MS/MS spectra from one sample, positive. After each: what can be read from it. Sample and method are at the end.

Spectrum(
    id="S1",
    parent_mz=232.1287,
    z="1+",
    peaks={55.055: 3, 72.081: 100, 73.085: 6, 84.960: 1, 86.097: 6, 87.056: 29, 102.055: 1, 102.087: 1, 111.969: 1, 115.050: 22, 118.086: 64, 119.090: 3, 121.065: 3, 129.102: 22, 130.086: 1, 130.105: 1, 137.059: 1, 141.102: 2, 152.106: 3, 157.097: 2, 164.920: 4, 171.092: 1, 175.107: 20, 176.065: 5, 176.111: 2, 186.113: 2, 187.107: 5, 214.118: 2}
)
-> The ion is C9H18N3O4+. Estimated probability 1.00. Retention time: 0.4 min.
Annotated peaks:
  72.081 = C4H10N+
  86.097 = C5H12N+
  87.056 = C3H7N2O+
  115.050 = C4H7N2O2+
  118.086 = C5H12NO2+
  129.102 = C6H13N2O+
  175.107 = C7H15N2O3+ loss of C2H3NO
  187.107 = C8H15N2O3+ loss of CH3NO

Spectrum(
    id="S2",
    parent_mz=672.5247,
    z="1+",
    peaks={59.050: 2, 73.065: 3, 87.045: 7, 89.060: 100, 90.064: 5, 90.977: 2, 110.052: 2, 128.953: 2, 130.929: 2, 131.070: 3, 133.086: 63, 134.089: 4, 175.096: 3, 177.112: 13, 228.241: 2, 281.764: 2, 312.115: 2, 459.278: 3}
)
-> Likely formula C34H70O11 ([M+NH4]+, ion C34H74NO11+). Estimated probability 0.91. Retention time: 6.4 min.
Chance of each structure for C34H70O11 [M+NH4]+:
  CCCCCCCCCCCCCCOCCOCCOCCOCCOCCOCCOCCOCCOCCOCCO 0.28
  CCCCCCCCCCCCC(C)OCCOCCOCCOCCOCCOCCOCCOCCOCCOCCO (in silico) 0.05
  not listed 0.67
Annotated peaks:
  87.045 = C4H7O2+
  89.060 = C4H9O2+
  133.086 = C6H13O3+
  177.112 = C8H17O4+

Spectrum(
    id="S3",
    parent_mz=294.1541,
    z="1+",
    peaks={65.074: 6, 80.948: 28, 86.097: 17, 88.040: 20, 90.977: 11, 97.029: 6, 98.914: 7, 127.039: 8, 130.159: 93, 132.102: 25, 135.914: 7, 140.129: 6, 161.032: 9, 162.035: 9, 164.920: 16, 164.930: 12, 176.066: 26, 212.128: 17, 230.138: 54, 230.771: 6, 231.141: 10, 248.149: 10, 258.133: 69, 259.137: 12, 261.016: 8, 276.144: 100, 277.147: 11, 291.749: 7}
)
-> Likely formula C12H23NO7 ([M+H]+, ion C12H24NO7+). Estimated probability 0.90. Retention time: 0.4 min.
Annotated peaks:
  86.097 = C5H12N+
  88.040 = C3H6NO2+
  97.029 = C5H5O2+
  127.039 = C6H7O3+
  130.159 = C8H20N+
  132.102 = C6H14NO2+
  212.128 = C11H18NO3+ loss of CH6O4
  230.138 = C11H20NO4+ loss of CH2O2 + H2O
  248.149 = C11H22NO5+ loss of CH2O2
  258.133 = C12H20NO5+ loss of 2 H2O
  276.144 = C12H22NO6+ loss of H2O

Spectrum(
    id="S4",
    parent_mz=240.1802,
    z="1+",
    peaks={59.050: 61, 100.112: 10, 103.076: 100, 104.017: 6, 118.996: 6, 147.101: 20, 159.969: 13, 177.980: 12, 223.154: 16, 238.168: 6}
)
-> Tetraglyme, COCCOCCOCCOCCOC; C10H22O5, [M+NH4]+. No standard was run. Estimated probability 0.96. Retention time: 2.3 min.
Chance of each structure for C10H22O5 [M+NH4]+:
  Tetraglyme, COCCOCCOCCOCCOC 0.96
  not listed 0.04
Annotated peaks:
  59.050 = C3H7O+
  103.076 = C5H11O2+ from *CCOCCOC
  147.101 = C7H15O3+ from *CCOCCOCCOC
  223.154 = C10H23O5+ loss of NH3

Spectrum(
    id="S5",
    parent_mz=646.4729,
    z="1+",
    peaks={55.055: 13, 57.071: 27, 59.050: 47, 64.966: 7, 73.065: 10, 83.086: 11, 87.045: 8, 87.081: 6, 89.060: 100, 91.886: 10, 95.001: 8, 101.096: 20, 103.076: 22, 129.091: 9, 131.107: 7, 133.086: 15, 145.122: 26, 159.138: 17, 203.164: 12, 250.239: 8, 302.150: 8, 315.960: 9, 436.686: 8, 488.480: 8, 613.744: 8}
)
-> Likely formula C31H64O12 ([M+NH4]+, ion C31H68NO12+). Estimated probability 0.97. Retention time: 4.5 min.
Annotated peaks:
  55.055 = C4H7+
  57.071 = C4H9+
  59.050 = C3H7O+
  73.065 = C4H9O+
  83.086 = C6H11+
  87.045 = C4H7O2+
  87.081 = C5H11O+
  89.060 = C4H9O2+
  101.096 = C6H13O+
  103.076 = C5H11O2+
  129.091 = C7H13O2+
  131.107 = C7H15O2+
  133.086 = C6H13O3+
  145.122 = C8H17O2+
  159.138 = C9H19O2+
  203.164 = C11H23O3+

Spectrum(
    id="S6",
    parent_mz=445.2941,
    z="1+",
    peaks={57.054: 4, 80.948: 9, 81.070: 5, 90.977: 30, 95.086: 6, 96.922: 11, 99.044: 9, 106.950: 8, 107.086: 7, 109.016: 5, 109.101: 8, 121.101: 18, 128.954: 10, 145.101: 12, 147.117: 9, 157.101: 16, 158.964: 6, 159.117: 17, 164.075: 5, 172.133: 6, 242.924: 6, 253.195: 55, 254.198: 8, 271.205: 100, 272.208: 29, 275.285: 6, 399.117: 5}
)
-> Likely formula C27H40O5 ([M+H]+, ion C27H41O5+). Estimated probability 0.91. Retention time: 5.5 min.
Annotated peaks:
  81.070 = C6H9+
  95.086 = C7H11+
  99.044 = C5H7O2+
  107.086 = C8H11+
  109.101 = C8H13+
  121.101 = C9H13+
  145.101 = C11H13+
  147.117 = C11H15+
  157.101 = C12H13+
  159.117 = C12H15+
  253.195 = C19H25+
  271.205 = C19H27O+

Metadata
Species: Homo sapiens
Acquired on: Q Exactive
Material: blood plasma
Title: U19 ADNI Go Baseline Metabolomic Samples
Keywords: plasma
Repository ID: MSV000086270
